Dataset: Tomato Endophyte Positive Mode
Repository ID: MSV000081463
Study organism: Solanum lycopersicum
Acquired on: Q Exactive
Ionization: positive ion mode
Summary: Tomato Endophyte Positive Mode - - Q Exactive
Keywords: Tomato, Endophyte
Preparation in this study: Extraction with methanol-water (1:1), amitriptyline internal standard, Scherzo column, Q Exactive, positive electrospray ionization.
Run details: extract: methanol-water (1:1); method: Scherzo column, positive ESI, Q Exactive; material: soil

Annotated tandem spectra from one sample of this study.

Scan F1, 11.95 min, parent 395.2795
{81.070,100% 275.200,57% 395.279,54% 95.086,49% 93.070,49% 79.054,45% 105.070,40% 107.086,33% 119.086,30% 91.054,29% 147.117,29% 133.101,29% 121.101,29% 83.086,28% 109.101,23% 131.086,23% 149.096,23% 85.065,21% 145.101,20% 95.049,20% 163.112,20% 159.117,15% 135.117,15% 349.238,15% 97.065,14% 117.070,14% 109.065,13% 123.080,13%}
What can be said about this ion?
Composition C23H39O5+; not identified further. (p = 1.00).
Assigned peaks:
  395.279 = C23H39O5+ (precursor)
  349.238 = C21H33O4+ loss of C2H6O
  275.200 = C18H27O2+
  163.112 = C11H15O+
  159.117 = C12H15+
  149.096 = C10H13O+
  147.117 = C11H15+
  145.101 = C11H13+
  135.117 = C10H15+
  133.101 = C10H13+
  131.086 = C10H11+
  123.080 = C8H11O+
  121.101 = C9H13+
  119.086 = C9H11+
  117.070 = C9H9+
  109.101 = C8H13+
  109.065 = C7H9O+
  107.086 = C8H11+
  105.070 = C8H9+
  97.065 = C6H9O+
  95.086 = C7H11+
  95.049 = C6H7O+
  93.070 = C7H9+
  91.054 = C7H7+
  85.065 = C5H9O+
  83.086 = C6H11+
  81.070 = C6H9+
  79.054 = C6H7+

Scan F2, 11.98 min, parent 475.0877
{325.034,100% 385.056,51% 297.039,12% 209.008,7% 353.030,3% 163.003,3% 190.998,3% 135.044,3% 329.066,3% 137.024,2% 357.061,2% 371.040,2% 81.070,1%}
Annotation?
Composition C22H19O12+; not identified further. (p = 0.97).
Assigned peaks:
  385.056 = C19H13O9+ loss of C3H6O3
  325.034 = C17H9O7+
  297.039 = C16H9O6+
  209.008 = C9H5O6+

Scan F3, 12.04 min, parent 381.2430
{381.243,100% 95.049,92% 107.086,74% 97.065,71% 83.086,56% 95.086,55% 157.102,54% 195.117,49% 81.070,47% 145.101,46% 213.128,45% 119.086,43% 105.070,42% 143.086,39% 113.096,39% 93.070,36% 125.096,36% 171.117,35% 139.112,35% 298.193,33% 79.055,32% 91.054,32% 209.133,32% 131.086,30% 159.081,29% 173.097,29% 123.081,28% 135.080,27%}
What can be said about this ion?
Composition C25H33O3+; not identified further. (p = 0.98).
Assigned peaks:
  381.243 = C25H33O3+ (precursor)
  298.193 = C20H26O2+•
  213.128 = C15H17O+
  209.133 = C16H17+
  195.117 = C15H15+
  173.097 = C12H13O+
  171.117 = C13H15+
  159.081 = C11H11O+
  157.102 = C12H13+
  145.101 = C11H13+
  143.086 = C11H11+
  139.112 = C9H15O+
  135.080 = C9H11O+
  131.086 = C10H11+
  125.096 = C8H13O+
  123.081 = C8H11O+
  119.086 = C9H11+
  113.096 = C7H13O+
  107.086 = C8H11+
  105.070 = C8H9+
  97.065 = C6H9O+
  95.086 = C7H11+
  95.049 = C6H7O+
  93.070 = C7H9+
  91.054 = C7H7+
  83.086 = C6H11+
  81.070 = C6H9+
  79.055 = C6H7+

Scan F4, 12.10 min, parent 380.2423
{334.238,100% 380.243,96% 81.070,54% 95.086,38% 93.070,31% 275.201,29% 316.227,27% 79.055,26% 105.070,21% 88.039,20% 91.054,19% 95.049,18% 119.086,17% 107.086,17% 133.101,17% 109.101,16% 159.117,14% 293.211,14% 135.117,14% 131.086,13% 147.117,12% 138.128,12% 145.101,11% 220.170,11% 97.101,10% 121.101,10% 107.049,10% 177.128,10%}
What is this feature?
Composition C21H34NO5+; not identified further. (p = 1.00).
Assigned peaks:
  380.243 = C21H34NO5+ (precursor)
  334.238 = C20H32NO3+ loss of CH2O2
  316.227 = C20H30NO2+ loss of CH2O2 + H2O
  293.211 = C18H29O3+ loss of C3H5NO2
  275.201 = C18H27O2+
  220.170 = C14H22NO+
  177.128 = C12H17O+
  159.117 = C12H15+
  147.117 = C11H15+
  145.101 = C11H13+
  138.128 = C9H16N+
  135.117 = C10H15+
  133.101 = C10H13+
  131.086 = C10H11+
  121.101 = C9H13+
  119.086 = C9H11+
  109.101 = C8H13+
  107.086 = C8H11+
  107.049 = C7H7O+
  105.070 = C8H9+
  97.101 = C7H13+
  95.086 = C7H11+
  95.049 = C6H7O+
  93.070 = C7H9+
  91.054 = C7H7+
  88.039 = C3H6NO2+
  81.070 = C6H9+
  79.055 = C6H7+

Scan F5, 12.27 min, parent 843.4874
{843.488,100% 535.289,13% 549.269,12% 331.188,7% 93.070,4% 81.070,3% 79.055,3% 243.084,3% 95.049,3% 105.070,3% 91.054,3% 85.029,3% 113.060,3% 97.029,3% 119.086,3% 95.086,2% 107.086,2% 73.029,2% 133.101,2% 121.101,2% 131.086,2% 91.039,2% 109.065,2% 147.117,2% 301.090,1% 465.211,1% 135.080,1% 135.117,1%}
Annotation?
Likely formula C45H72O13 ([M+Na]+, ion C45H72NaO13+). (p = 0.92).
Assigned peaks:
  843.488 = C45H72NaO13+ (precursor)
  331.188 = C18H28NaO4+
  301.090 = C11H18NaO8+
  243.084 = C9H16NaO6+
  147.117 = C11H15+
  135.117 = C10H15+
  135.080 = C9H11O+
  133.101 = C10H13+
  131.086 = C10H11+
  121.101 = C9H13+
  119.086 = C9H11+
  113.060 = C6H9O2+
  109.065 = C7H9O+
  107.086 = C8H11+
  105.070 = C8H9+
  97.029 = C5H5O2+
  95.086 = C7H11+
  95.049 = C6H7O+
  93.070 = C7H9+
  91.054 = C7H7+
  91.039 = C3H7O3+
  85.029 = C4H5O2+
  81.070 = C6H9+
  79.055 = C6H7+
  73.029 = C3H5O2+

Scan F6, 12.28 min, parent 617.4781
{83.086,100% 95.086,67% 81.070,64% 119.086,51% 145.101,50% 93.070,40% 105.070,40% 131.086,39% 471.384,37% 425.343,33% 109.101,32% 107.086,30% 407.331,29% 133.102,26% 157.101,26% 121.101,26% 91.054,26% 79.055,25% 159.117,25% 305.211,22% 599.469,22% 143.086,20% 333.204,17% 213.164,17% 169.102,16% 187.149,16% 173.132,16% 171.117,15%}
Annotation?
Likely formula C38H64O6 ([M+H]+, ion C38H65O6+). (p = 0.82).
Assigned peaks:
  599.469 = C38H63O5+ loss of H2O
  471.384 = C31H51O3+
  425.343 = C29H45O2+
  305.211 = C19H29O3+
  213.164 = C16H21+
  187.149 = C14H19+
  173.132 = C13H17+
  171.117 = C13H15+
  169.102 = C13H13+
  159.117 = C12H15+
  157.101 = C12H13+
  145.101 = C11H13+
  143.086 = C11H11+
  133.102 = C10H13+
  131.086 = C10H11+
  121.101 = C9H13+
  119.086 = C9H11+
  109.101 = C8H13+
  107.086 = C8H11+
  105.070 = C8H9+
  95.086 = C7H11+
  93.070 = C7H9+
  91.054 = C7H7+
  83.086 = C6H11+
  81.070 = C6H9+
  79.055 = C6H7+

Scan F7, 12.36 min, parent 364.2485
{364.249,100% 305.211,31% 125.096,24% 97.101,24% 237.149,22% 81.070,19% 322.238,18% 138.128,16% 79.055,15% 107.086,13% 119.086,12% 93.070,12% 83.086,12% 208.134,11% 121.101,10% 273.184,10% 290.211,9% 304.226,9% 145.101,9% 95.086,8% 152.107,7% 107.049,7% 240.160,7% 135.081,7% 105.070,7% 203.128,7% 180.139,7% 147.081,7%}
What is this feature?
Composition C21H34NO4+; not identified further. (p = 0.96).
Assigned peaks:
  364.249 = C21H34NO4+ (precursor)
  322.238 = C19H32NO3+ loss of C2H2O
  305.211 = C19H29O3+ loss of C2H5NO
  304.226 = C19H30NO2+ loss of C2H4O2
  290.211 = C18H28NO2+ loss of C3H6O2
  273.184 = C18H25O2+ loss of C3H9NO2
  240.160 = C13H22NO3+
  237.149 = C14H21O3+
  208.134 = C12H18NO2+
  203.128 = C10H19O4+
  180.139 = C11H18NO+
  152.107 = C9H14NO+
  147.081 = C10H11O+
  145.101 = C11H13+
  138.128 = C9H16N+
  135.081 = C9H11O+
  125.096 = C8H13O+
  121.101 = C9H13+
  119.086 = C9H11+
  107.086 = C8H11+
  107.049 = C7H7O+
  105.070 = C8H9+
  97.101 = C7H13+
  95.086 = C7H11+
  93.070 = C7H9+
  83.086 = C6H11+
  81.070 = C6H9+
  79.055 = C6H7+

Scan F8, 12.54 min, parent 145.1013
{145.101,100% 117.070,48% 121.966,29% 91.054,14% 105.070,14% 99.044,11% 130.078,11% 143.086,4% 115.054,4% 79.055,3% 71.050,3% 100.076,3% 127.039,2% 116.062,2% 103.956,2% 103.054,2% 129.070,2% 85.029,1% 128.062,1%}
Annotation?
Composition C11H13+; not identified further. Possibly formed in the source. (p = 1.00).
Assigned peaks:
  145.101 = C11H13+ (precursor)
  130.078 = C10H10+•
  117.070 = C9H9+ loss of C2H4
  115.054 = C9H7+ loss of C2H6
  105.070 = C8H9+ loss of C3H4
  103.054 = C8H7+ loss of C3H6
  91.054 = C7H7+ loss of C4H6
  79.055 = C6H7+ loss of C5H6

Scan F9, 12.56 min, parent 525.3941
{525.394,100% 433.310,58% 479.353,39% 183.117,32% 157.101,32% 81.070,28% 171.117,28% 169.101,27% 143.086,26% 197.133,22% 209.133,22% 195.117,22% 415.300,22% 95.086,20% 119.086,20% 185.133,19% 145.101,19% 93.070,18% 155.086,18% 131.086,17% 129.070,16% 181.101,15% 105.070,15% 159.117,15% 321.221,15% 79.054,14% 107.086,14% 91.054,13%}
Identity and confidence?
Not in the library, but it fragments like Polyporenic acid C (C=C(CCC(C(=O)O)C1C(O)CC2(C)C3=CCC4C(C)(C)C(=O)CCC4(C)C3=CCC12C)C(C)C) offset by +42.0470 = +C3H6. So [M+H]+ of C34H52O4. The formula is firmer than the structure.
Assigned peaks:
  525.394 = C34H53O4+ (precursor)
  321.221 = C23H29O+
  209.133 = C16H17+
  197.133 = C15H17+
  195.117 = C15H15+
  185.133 = C14H17+
  183.117 = C14H15+
  181.101 = C14H13+
  171.117 = C13H15+
  169.101 = C13H13+
  159.117 = C12H15+
  157.101 = C12H13+
  155.086 = C12H11+
  145.101 = C11H13+
  143.086 = C11H11+
  131.086 = C10H11+
  129.070 = C10H9+
  119.086 = C9H11+
  107.086 = C8H11+
  105.070 = C8H9+
  95.086 = C7H11+
  93.070 = C7H9+
  91.054 = C7H7+
  81.070 = C6H9+
  79.054 = C6H7+

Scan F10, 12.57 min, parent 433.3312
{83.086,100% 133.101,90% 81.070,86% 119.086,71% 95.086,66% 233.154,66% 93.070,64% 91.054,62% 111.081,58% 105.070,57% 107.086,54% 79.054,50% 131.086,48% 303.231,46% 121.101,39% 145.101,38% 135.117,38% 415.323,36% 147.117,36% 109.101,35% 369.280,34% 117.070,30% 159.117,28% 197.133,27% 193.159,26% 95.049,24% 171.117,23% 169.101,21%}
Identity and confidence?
Composition C27H45O4+; not identified further. (p = 0.99).
Assigned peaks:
  415.323 = C27H43O3+ loss of H2O
  369.280 = C25H37O2+ loss of C2H8O2
  303.231 = C20H31O2+
  233.154 = C15H21O2+
  197.133 = C15H17+
  193.159 = C13H21O+
  171.117 = C13H15+
  169.101 = C13H13+
  159.117 = C12H15+
  147.117 = C11H15+
  145.101 = C11H13+
  135.117 = C10H15+
  133.101 = C10H13+
  131.086 = C10H11+
  121.101 = C9H13+
  119.086 = C9H11+
  117.070 = C9H9+
  111.081 = C7H11O+
  109.101 = C8H13+
  107.086 = C8H11+
  105.070 = C8H9+
  95.086 = C7H11+
  95.049 = C6H7O+
  93.070 = C7H9+
  91.054 = C7H7+
  83.086 = C6H11+
  81.070 = C6H9+
  79.054 = C6H7+

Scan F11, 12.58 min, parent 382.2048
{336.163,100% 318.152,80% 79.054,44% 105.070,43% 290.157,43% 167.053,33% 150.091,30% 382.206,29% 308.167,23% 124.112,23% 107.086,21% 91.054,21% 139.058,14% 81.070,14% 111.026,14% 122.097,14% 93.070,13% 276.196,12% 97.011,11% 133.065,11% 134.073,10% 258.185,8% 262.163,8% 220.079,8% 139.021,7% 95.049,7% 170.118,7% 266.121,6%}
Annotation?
Likely formula C20H31NO4S ([M+H]+, ion C20H32NO4S+). (p = 0.84).
Assigned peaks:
  382.206 = C20H32NO4S+ (precursor)
  336.163 = C18H26NO3S+ loss of C2H6O
  318.152 = C18H24NO2S+ loss of C2H8O2
  308.167 = C17H26NO2S+ loss of C3H6O2
  290.157 = C17H24NOS+ loss of C3H8O3
  276.196 = C17H26NO2+
  266.121 = C14H20NO2S+
  262.163 = C16H24NS+
  258.185 = C17H24NO+
  220.079 = C12H14NOS+
  170.118 = C9H16NO2+
  167.053 = C9H11OS+
  150.091 = C9H12NO+
  139.058 = C8H11S+
  139.021 = C7H7OS+
  133.065 = C9H9O+
  124.112 = C8H14N+
  122.097 = C8H12N+
  111.026 = C6H7S+
  107.086 = C8H11+
  105.070 = C8H9+
  97.011 = C5H5S+
  95.049 = C6H7O+
  93.070 = C7H9+
  91.054 = C7H7+
  81.070 = C6H9+
  79.054 = C6H7+

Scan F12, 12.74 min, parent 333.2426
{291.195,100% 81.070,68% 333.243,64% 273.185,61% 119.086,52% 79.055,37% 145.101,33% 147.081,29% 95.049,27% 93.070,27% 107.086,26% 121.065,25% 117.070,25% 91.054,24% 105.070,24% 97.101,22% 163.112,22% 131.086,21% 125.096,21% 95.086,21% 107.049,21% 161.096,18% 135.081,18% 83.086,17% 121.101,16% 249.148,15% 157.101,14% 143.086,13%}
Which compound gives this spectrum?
Composition C21H33O3+; not identified further. (p = 1.00).
Assigned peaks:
  333.243 = C21H33O3+ (precursor)
  291.195 = C18H27O3+ loss of C3H6
  273.185 = C18H25O2+ loss of C3H8O
  249.148 = C15H21O3+ loss of C6H12
  163.112 = C11H15O+
  161.096 = C11H13O+
  157.101 = C12H13+
  147.081 = C10H11O+
  145.101 = C11H13+
  143.086 = C11H11+
  135.081 = C9H11O+
  131.086 = C10H11+
  125.096 = C8H13O+
  121.101 = C9H13+
  121.065 = C8H9O+
  119.086 = C9H11+
  117.070 = C9H9+
  107.086 = C8H11+
  107.049 = C7H7O+
  105.070 = C8H9+
  97.101 = C7H13+
  95.086 = C7H11+
  95.049 = C6H7O+
  93.070 = C7H9+
  91.054 = C7H7+
  83.086 = C6H11+
  81.070 = C6H9+
  79.055 = C6H7+
